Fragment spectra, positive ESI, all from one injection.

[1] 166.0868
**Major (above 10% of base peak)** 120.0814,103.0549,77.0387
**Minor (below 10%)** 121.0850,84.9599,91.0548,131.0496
Best structure, with high confidence: Phenylalanine, NC(Cc1ccccc1)C(=O)O (C9H11NO2, [M+H]+). (p = 0.93). RT = 198 s.
Candidates for C9H11NO2 [M+H]+, with the chance of each: 0.93 Phenylalanine, NC(Cc1ccccc1)C(=O)O; 0.07 other
Annotated peaks: 77.0387 = C6H5+ phenyl; 91.0548 = C7H7+ benzyl/tropylium; 103.0549 = C8H7+; 120.0814 = C8H10N+ phenylalanine immonium

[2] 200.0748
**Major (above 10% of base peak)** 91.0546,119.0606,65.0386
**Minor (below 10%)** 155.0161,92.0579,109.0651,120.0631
Ion formula C9H14NO2S+; adduct and structure open. Class: Benzene and substituted derivatives. (p = 1.00). RT = 639 s.
Annotated peaks: 65.0386 = C5H5+; 91.0546 = C7H7+; 155.0161 = C7H7O2S+

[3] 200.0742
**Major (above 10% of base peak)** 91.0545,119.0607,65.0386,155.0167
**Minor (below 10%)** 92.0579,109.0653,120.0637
Ion formula C9H14NO2S+; adduct and structure open. Class: Benzene and substituted derivatives. (p = 1.00). RT = 640 s.
Annotated peaks: 65.0386 = C5H5+; 91.0545 = C7H7+; 155.0167 = C7H7O2S+

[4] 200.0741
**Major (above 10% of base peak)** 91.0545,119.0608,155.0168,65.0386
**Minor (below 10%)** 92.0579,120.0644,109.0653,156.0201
Ion formula C9H14NO2S+; adduct and structure open. Class: Benzene and substituted derivatives. (p = 1.00). RT = 644 s.
Annotated peaks: 65.0386 = C5H5+; 91.0545 = C7H7+; 109.0653 = C7H9O+; 155.0168 = C7H7O2S+

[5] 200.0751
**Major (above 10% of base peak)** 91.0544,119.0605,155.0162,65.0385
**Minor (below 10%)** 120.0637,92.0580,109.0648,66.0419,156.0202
Ion formula C9H14NO2S+; adduct and structure open. Class: Benzene and substituted derivatives. (p = 1.00). RT = 645 s.
Annotated peaks: 65.0385 = C5H5+; 91.0544 = C7H7+; 109.0648 = C7H9O+; 155.0162 = C7H7O2S+

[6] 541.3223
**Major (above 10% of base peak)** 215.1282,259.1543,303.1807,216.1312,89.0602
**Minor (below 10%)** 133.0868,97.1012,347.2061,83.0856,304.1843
Ion C25H49O12+, likely [M+H]+ of C25H48O12; structure open. (p = 0.95). RT = 655 s.
Candidates for C25H48O12 [M+H]+, with the chance of each: 0.09 O=C(CCCCCCCC(=O)OCCOCCOCCOCCO)OCCOCCOCCOCCO (in silico); 0.07 O=C(O)CCCCCCCC(=O)OCCOCCOCCOCCOCCOCCOCCOCCO (in silico); 0.84 other
Annotated peaks: 89.0602 = C4H9O2+; 97.1012 = C7H13+; 133.0868 = C6H13O3+; 215.1282 = C11H19O4+; 259.1543 = C13H23O5+; 303.1807 = C15H27O6+; 347.2061 = C17H31O7+

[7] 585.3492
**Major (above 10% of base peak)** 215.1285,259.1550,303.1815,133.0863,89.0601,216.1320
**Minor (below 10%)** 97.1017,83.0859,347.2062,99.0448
Ion C27H53O13+, likely [M+H]+ of C27H52O13; structure open. (p = 0.94). RT = 661 s.
Candidates for C27H52O13 [M+H]+, with the chance of each: 0.09 O=C(O)CCCCCCCC(=O)OCCOCCOCCOCCOCCOCCOCCOCCOCCO (in silico); 0.08 O=C(CCCCCCCC(=O)OCCOCCOCCOCCOCCO)OCCOCCOCCOCCO (in silico); 0.83 other
Annotated peaks: 83.0859 = C6H11+; 89.0601 = C4H9O2+; 97.1017 = C7H13+; 133.0863 = C6H13O3+; 215.1285 = C11H19O4+; 259.1550 = C13H23O5+; 303.1815 = C15H27O6+; 347.2062 = C17H31O7+

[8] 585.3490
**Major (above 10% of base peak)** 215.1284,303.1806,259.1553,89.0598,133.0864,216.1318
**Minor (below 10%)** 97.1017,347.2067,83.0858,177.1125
Ion C27H53O13+, likely [M+H]+ of C27H52O13; structure open. (p = 0.93). RT = 664 s.
Candidates for C27H52O13 [M+H]+, with the chance of each: 0.09 O=C(O)CCCCCCCC(=O)OCCOCCOCCOCCOCCOCCOCCOCCOCCO (in silico); 0.08 O=C(CCCCCCCC(=O)OCCOCCOCCOCCOCCO)OCCOCCOCCOCCO (in silico); 0.83 other
Annotated peaks: 83.0858 = C6H11+; 89.0598 = C4H9O2+; 97.1017 = C7H13+; 133.0864 = C6H13O3+; 177.1125 = C8H17O4+; 215.1284 = C11H19O4+; 259.1553 = C13H23O5+; 303.1806 = C15H27O6+; 347.2067 = C17H31O7+

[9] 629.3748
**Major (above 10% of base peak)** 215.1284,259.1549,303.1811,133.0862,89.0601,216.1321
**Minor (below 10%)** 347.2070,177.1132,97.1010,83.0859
Ion C29H57O14+, likely [M+H]+ of C29H56O14; structure open. (p = 0.95). RT = 668 s.
Candidates for C29H56O14 [M+H]+, with the chance of each: 0.14 O=C(O)CCCCCCCC(=O)OCCOCCOCCOCCOCCOCCOCCOCCOCCOCCO (in silico); 0.03 O=C(CCCCCCCC(=O)OCCOCCOCCOCCOCCO)OCCOCCOCCOCCOCCO (in silico); 0.03 O=C(CCCCCCCC(=O)OCCOCCOCCOCCOCCOCCO)OCCOCCOCCOCCO (in silico); 0.80 other
Annotated peaks: 83.0859 = C6H11+; 89.0601 = C4H9O2+; 97.1010 = C7H13+; 133.0862 = C6H13O3+; 177.1132 = C8H17O4+; 215.1284 = C11H19O4+; 259.1549 = C13H23O5+; 303.1811 = C15H27O6+; 347.2070 = C17H31O7+

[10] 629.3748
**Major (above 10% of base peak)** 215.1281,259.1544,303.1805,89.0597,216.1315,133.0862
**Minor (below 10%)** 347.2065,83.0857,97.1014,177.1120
Ion C29H57O14+, likely [M+H]+ of C29H56O14; structure open. (p = 0.95). RT = 670 s.
Candidates for C29H56O14 [M+H]+, with the chance of each: 0.14 O=C(O)CCCCCCCC(=O)OCCOCCOCCOCCOCCOCCOCCOCCOCCOCCO (in silico); 0.03 O=C(CCCCCCCC(=O)OCCOCCOCCOCCOCCO)OCCOCCOCCOCCOCCO (in silico); 0.03 O=C(CCCCCCCC(=O)OCCOCCOCCOCCOCCOCCO)OCCOCCOCCOCCO (in silico); 0.80 other
Annotated peaks: 83.0857 = C6H11+; 89.0597 = C4H9O2+; 97.1014 = C7H13+; 133.0862 = C6H13O3+; 177.1120 = C8H17O4+; 215.1281 = C11H19O4+; 259.1544 = C13H23O5+; 303.1805 = C15H27O6+; 347.2065 = C17H31O7+

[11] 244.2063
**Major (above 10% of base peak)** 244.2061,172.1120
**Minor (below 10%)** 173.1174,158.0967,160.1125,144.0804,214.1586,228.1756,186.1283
Ion formula C17H26N+; adduct and structure open. (p = 0.99). RT = 670 s.
Annotated peaks: 144.0804 = C10H10N+; 158.0967 = C11H12N+; 160.1125 = C11H14N+; 172.1120 = C12H14N+; 186.1283 = C13H16N+; 214.1586 = C15H20N+; 228.1756 = C16H22N+; 244.2061 = C17H26N+ precursor

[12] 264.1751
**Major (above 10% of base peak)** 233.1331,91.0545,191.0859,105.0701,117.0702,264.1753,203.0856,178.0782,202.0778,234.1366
Ion formula C19H22N+; adduct and structure open. Class: Dibenzocycloheptenes. (p = 1.00). RT = 671 s.
Annotated peaks: 91.0545 = C7H7+; 105.0701 = C8H9+; 117.0702 = C9H9+; 178.0782 = C14H10+•; 191.0859 = C15H11+; 233.1331 = C18H17+; 264.1753 = C19H22N+ precursor

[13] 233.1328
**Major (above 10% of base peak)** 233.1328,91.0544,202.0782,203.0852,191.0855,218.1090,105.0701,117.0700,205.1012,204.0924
Ion formula C18H17+; adduct and structure open. (p = 1.00). RT = 672 s.
Annotated peaks: 91.0544 = C7H7+; 105.0701 = C8H9+; 117.0700 = C9H9+; 191.0855 = C15H11+; 203.0852 = C16H11+; 205.1012 = C16H13+; 218.1090 = C17H14+•; 233.1328 = C18H17+ precursor

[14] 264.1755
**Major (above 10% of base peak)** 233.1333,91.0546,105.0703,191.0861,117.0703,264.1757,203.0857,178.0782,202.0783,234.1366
Ion formula C19H22N+; adduct and structure open. Class: Dibenzocycloheptenes. (p = 1.00). RT = 673 s.
Annotated peaks: 91.0546 = C7H7+; 105.0703 = C8H9+; 117.0703 = C9H9+; 178.0782 = C14H10+•; 191.0861 = C15H11+; 233.1333 = C18H17+; 264.1757 = C19H22N+ precursor

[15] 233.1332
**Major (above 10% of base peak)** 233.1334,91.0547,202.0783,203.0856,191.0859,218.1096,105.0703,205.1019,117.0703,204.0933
Ion formula C18H17+; adduct and structure open. (p = 1.00). RT = 673 s.
Annotated peaks: 91.0547 = C7H7+; 105.0703 = C8H9+; 117.0703 = C9H9+; 191.0859 = C15H11+; 203.0856 = C16H11+; 204.0933 = C16H12+•; 205.1019 = C16H13+; 218.1096 = C17H14+•; 233.1334 = C18H17+ precursor

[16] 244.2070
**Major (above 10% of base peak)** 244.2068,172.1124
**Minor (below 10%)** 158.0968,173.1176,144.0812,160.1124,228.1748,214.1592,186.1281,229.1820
Ion formula C17H26N+; adduct and structure open. (p = 0.99). RT = 674 s.
Annotated peaks: 144.0812 = C10H10N+; 158.0968 = C11H12N+; 160.1124 = C11H14N+; 172.1124 = C12H14N+; 186.1281 = C13H16N+; 214.1592 = C15H20N+; 228.1748 = C16H22N+; 244.2068 = C17H26N+ precursor

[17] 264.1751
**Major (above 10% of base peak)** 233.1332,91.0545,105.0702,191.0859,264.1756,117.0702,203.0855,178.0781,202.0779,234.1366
Ion formula C19H22N+; adduct and structure open. Class: Dibenzocycloheptenes. (p = 1.00). RT = 675 s.
Annotated peaks: 91.0545 = C7H7+; 105.0702 = C8H9+; 117.0702 = C9H9+; 178.0781 = C14H10+•; 191.0859 = C15H11+; 233.1332 = C18H17+; 264.1756 = C19H22N+ precursor

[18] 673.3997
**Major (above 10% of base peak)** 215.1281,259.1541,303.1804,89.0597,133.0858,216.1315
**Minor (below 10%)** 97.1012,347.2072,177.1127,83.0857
Ion formula C31H61O15+; adduct and structure open. (p = 0.97). RT = 677 s.
Annotated peaks: 83.0857 = C6H11+; 89.0597 = C4H9O2+; 97.1012 = C7H13+; 133.0858 = C6H13O3+; 177.1127 = C8H17O4+; 215.1281 = C11H19O4+; 259.1541 = C13H23O5+; 303.1804 = C15H27O6+; 347.2072 = C17H31O7+

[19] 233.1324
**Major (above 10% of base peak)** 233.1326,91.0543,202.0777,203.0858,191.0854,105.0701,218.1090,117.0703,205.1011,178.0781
Ion formula C18H17+; adduct and structure open. (p = 1.00). RT = 677 s.
Annotated peaks: 91.0543 = C7H7+; 105.0701 = C8H9+; 117.0703 = C9H9+; 178.0781 = C14H10+•; 191.0854 = C15H11+; 203.0858 = C16H11+; 205.1011 = C16H13+; 218.1090 = C17H14+•; 233.1326 = C18H17+ precursor

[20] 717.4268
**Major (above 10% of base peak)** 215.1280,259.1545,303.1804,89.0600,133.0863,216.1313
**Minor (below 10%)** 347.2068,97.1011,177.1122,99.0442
Ion C33H65O16+, likely [M+H]+ of C33H64O16; structure open. (p = 0.95). RT = 679 s.
Candidates for C33H64O16 [M+H]+, with the chance of each: 0.09 O=C(O)CCCCCCCC(=O)OCCOCCOCCOCCOCCOCCOCCOCCOCCOCCOCCOCCO (in silico); 0.03 O=C(CCCCCCCC(=O)OCCOCCOCCOCCOCCOCCO)OCCOCCOCCOCCOCCOCCO (in silico); 0.88 other
Annotated peaks: 89.0600 = C4H9O2+; 97.1011 = C7H13+; 99.0442 = C5H7O2+; 133.0863 = C6H13O3+; 177.1122 = C8H17O4+; 215.1280 = C11H19O4+; 259.1545 = C13H23O5+; 303.1804 = C15H27O6+; 347.2068 = C17H31O7+

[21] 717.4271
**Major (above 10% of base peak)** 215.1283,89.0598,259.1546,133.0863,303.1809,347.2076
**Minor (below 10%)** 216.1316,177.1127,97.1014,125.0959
Ion formula C33H65O16+; adduct and structure open. (p = 0.96). RT = 683 s.
Annotated peaks: 89.0598 = C4H9O2+; 97.1014 = C7H13+; 125.0959 = C8H13O+; 133.0863 = C6H13O3+; 177.1127 = C8H17O4+; 215.1283 = C11H19O4+; 259.1546 = C13H23O5+; 303.1809 = C15H27O6+; 347.2076 = C17H31O7+

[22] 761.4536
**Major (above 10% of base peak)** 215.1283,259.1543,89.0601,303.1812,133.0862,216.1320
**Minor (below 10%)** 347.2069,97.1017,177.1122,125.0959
Ion formula C35H69O17+; adduct and structure open. (p = 0.94). RT = 688 s.
Annotated peaks: 89.0601 = C4H9O2+; 97.1017 = C7H13+; 125.0959 = C8H13O+; 133.0862 = C6H13O3+; 177.1122 = C8H17O4+; 215.1283 = C11H19O4+; 259.1543 = C13H23O5+; 303.1812 = C15H27O6+; 347.2069 = C17H31O7+

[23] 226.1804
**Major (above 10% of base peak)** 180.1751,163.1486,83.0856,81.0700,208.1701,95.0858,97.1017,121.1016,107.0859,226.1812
Level 3: related to the [M+H-H2O]+ ion of Brassylic acid, O=C(O)CCCCCCCCCCCC(=O)O, with +HN -O (-0.9840 Da). That gives C13H24NO2+. The link is tentative. RT = 698 s.
Annotated peaks: 81.0700 = C6H9+; 83.0856 = C6H11+; 95.0858 = C7H11+; 97.1017 = C7H13+; 107.0859 = C8H11+; 121.1016 = C9H13+; 163.1486 = C12H19+; 180.1751 = C12H22N+; 208.1701 = C13H22NO+; 226.1812 = C13H24NO2+ precursor

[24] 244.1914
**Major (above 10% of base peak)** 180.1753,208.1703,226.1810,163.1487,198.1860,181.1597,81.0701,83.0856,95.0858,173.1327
Ion formula C13H26NO3+; adduct and structure open. Class: Fatty Acyls. (p = 1.00). RT = 700 s.
Annotated peaks: 81.0701 = C6H9+; 83.0856 = C6H11+; 95.0858 = C7H11+; 163.1487 = C12H19+; 173.1327 = C13H17+; 180.1753 = C12H22N+; 181.1597 = C12H21O+; 198.1860 = C12H24NO+; 208.1703 = C13H22NO+; 226.1810 = C13H24NO2+

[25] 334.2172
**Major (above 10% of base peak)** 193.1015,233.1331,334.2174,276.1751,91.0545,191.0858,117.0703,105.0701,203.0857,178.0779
Ion C23H28NO+, likely [M+H]+ of C23H27NO; structure open. Class: Dibenzocycloheptenes. (p = 0.95). RT = 701 s.
Candidates for C23H27NO [M+H]+, with the chance of each: 0.10 CC(=O)CCN(C)CCC=C1c2ccccc2CCc2ccccc21 (in silico); 0.90 other
Annotated peaks: 91.0545 = C7H7+; 105.0701 = C8H9+; 117.0703 = C9H9+; 178.0779 = C14H10+•; 191.0858 = C15H11+; 193.1015 = C15H13+; 203.0857 = C16H11+; 233.1331 = C18H17+; 276.1751 = C20H22N+; 334.2174 = C23H28NO+ precursor

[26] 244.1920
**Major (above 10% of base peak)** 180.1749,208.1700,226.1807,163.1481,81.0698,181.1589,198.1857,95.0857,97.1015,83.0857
Ion formula C13H26NO3+; adduct and structure open. Class: Fatty Acyls. (p = 1.00). RT = 702 s.
Annotated peaks: 81.0698 = C6H9+; 83.0857 = C6H11+; 95.0857 = C7H11+; 97.1015 = C7H13+; 163.1481 = C12H19+; 180.1749 = C12H22N+; 181.1589 = C12H21O+; 198.1857 = C12H24NO+; 208.1700 = C13H22NO+; 226.1807 = C13H24NO2+

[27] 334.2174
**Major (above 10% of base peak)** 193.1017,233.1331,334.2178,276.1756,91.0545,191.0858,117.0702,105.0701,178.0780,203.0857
Ion C23H28NO+, likely [M+H]+ of C23H27NO; structure open. Class: Dibenzocycloheptenes. (p = 0.95). RT = 703 s.
Candidates for C23H27NO [M+H]+, with the chance of each: 0.10 CC(=O)CCN(C)CCC=C1c2ccccc2CCc2ccccc21 (in silico); 0.90 other
Annotated peaks: 91.0545 = C7H7+; 105.0701 = C8H9+; 117.0702 = C9H9+; 178.0780 = C14H10+•; 191.0858 = C15H11+; 193.1017 = C15H13+; 203.0857 = C16H11+; 233.1331 = C18H17+; 276.1756 = C20H22N+; 334.2178 = C23H28NO+ precursor

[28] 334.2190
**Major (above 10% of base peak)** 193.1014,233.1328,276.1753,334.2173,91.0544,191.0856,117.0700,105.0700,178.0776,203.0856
Ion C23H28NO+, likely [M+H]+ of C23H27NO; structure open. Class: Dibenzocycloheptenes. (p = 0.95). RT = 706 s.
Candidates for C23H27NO [M+H]+, with the chance of each: 0.10 CC(=O)CCN(C)CCC=C1c2ccccc2CCc2ccccc21 (in silico); 0.90 other
Annotated peaks: 91.0544 = C7H7+; 105.0700 = C8H9+; 117.0700 = C9H9+; 178.0776 = C14H10+•; 191.0856 = C15H11+; 193.1014 = C15H13+; 203.0856 = C16H11+; 233.1328 = C18H17+; 276.1753 = C20H22N+; 334.2173 = C23H28NO+ precursor

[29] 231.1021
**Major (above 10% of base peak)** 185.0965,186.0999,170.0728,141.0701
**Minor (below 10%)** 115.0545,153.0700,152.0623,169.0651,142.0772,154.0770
Ion C14H15O3+, likely [M+H]+ of C14H14O3; structure open. Class: Naphthalenes. (p = 1.00). RT = 739 s.
Annotated peaks: 115.0545 = C9H7+; 141.0701 = C11H9+; 153.0700 = C12H9+; 169.0651 = C12H9O+; 170.0728 = C12H10O+•; 185.0965 = C13H13O+

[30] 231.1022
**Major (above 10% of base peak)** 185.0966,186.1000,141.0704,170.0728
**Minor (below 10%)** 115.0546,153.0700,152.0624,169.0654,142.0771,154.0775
Ion C14H15O3+, likely [M+H]+ of C14H14O3; structure open. Class: Naphthalenes. (p = 1.00). RT = 742 s.
Annotated peaks: 115.0546 = C9H7+; 141.0704 = C11H9+; 153.0700 = C12H9+; 169.0654 = C12H9O+; 170.0728 = C12H10O+•; 185.0966 = C13H13O+

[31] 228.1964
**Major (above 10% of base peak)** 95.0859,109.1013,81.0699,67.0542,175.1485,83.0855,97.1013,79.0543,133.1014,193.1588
Ion formula C13H26NO2+; adduct and structure open. (p = 0.92). RT = 747 s.
Annotated peaks: 67.0542 = C5H7+; 79.0543 = C6H7+; 81.0699 = C6H9+; 83.0855 = C6H11+; 95.0859 = C7H11+; 97.1013 = C7H13+; 109.1013 = C8H13+; 133.1014 = C10H13+; 175.1485 = C13H19+; 193.1588 = C13H21O+

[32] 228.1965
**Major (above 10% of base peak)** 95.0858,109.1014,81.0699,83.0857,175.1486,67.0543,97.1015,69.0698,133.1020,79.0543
Ion formula C13H26NO2+; adduct and structure open. (p = 1.00). RT = 748 s.
Annotated peaks: 67.0543 = C5H7+; 69.0698 = C5H9+; 79.0543 = C6H7+; 81.0699 = C6H9+; 83.0857 = C6H11+; 95.0858 = C7H11+; 97.1015 = C7H13+; 109.1014 = C8H13+; 133.1020 = C10H13+; 175.1486 = C13H19+

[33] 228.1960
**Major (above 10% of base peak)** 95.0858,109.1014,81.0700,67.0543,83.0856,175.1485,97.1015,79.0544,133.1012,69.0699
Ion formula C13H26NO2+; adduct and structure open. Class: Fatty Acyls. (p = 1.00). RT = 750 s.
Annotated peaks: 67.0543 = C5H7+; 69.0699 = C5H9+; 79.0544 = C6H7+; 81.0700 = C6H9+; 83.0856 = C6H11+; 95.0858 = C7H11+; 97.1015 = C7H13+; 109.1014 = C8H13+; 133.1012 = C10H13+; 175.1485 = C13H19+

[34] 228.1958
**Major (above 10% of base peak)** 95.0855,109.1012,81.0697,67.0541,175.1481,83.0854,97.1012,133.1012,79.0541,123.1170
Ion formula C13H26NO2+; adduct and structure open. Class: Fatty Acyls. (p = 1.00). RT = 751 s.
Annotated peaks: 67.0541 = C5H7+; 79.0541 = C6H7+; 81.0697 = C6H9+; 83.0854 = C6H11+; 95.0855 = C7H11+; 97.1012 = C7H13+; 109.1012 = C8H13+; 123.1170 = C9H15+; 133.1012 = C10H13+; 175.1481 = C13H19+

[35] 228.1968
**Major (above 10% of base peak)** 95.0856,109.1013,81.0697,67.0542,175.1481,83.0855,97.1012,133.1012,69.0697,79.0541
Ion formula C13H26NO2+; adduct and structure open. (p = 1.00). RT = 754 s.
Annotated peaks: 67.0542 = C5H7+; 69.0697 = C5H9+; 79.0541 = C6H7+; 81.0697 = C6H9+; 83.0855 = C6H11+; 95.0856 = C7H11+; 97.1012 = C7H13+; 109.1013 = C8H13+; 133.1012 = C10H13+; 175.1481 = C13H19+

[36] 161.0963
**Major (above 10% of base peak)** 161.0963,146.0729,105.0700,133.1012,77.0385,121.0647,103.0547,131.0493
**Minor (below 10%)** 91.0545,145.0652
Ion formula C11H13O+; adduct and structure open. (p = 0.99). RT = 776 s.
Annotated peaks: 77.0385 = C6H5+; 91.0545 = C7H7+; 103.0547 = C8H7+; 105.0700 = C8H9+; 121.0647 = C8H9O+; 131.0493 = C9H7O+; 133.1012 = C10H13+; 145.0652 = C10H9O+; 146.0729 = C10H10O+•; 161.0963 = C11H13O+ precursor

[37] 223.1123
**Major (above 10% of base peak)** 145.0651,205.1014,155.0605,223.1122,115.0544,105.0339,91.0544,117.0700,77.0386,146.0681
Ion C16H15O+, likely [M+H]+ of C16H14O; structure open. (p = 0.98). RT = 857 s.
Annotated peaks: 77.0386 = C6H5+; 91.0544 = C7H7+; 105.0339 = C7H5O+; 115.0544 = C9H7+; 117.0700 = C9H9+; 145.0651 = C10H9O+; 205.1014 = C16H13+; 223.1122 = C16H15O+ precursor

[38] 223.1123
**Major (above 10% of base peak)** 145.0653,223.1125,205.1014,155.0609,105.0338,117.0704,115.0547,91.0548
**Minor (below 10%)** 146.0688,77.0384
Ion C16H15O+, likely [M+H]+ of C16H14O; structure open. (p = 0.98). RT = 860 s.
Annotated peaks: 77.0384 = C6H5+; 91.0548 = C7H7+; 105.0338 = C7H5O+; 115.0547 = C9H7+; 117.0704 = C9H9+; 145.0653 = C10H9O+; 205.1014 = C16H13+; 223.1125 = C16H15O+ precursor

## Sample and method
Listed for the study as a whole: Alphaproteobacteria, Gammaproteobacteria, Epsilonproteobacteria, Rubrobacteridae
MS platform: maXis
Extract: acetone extract of biomass
Material: bacterial cells
Method: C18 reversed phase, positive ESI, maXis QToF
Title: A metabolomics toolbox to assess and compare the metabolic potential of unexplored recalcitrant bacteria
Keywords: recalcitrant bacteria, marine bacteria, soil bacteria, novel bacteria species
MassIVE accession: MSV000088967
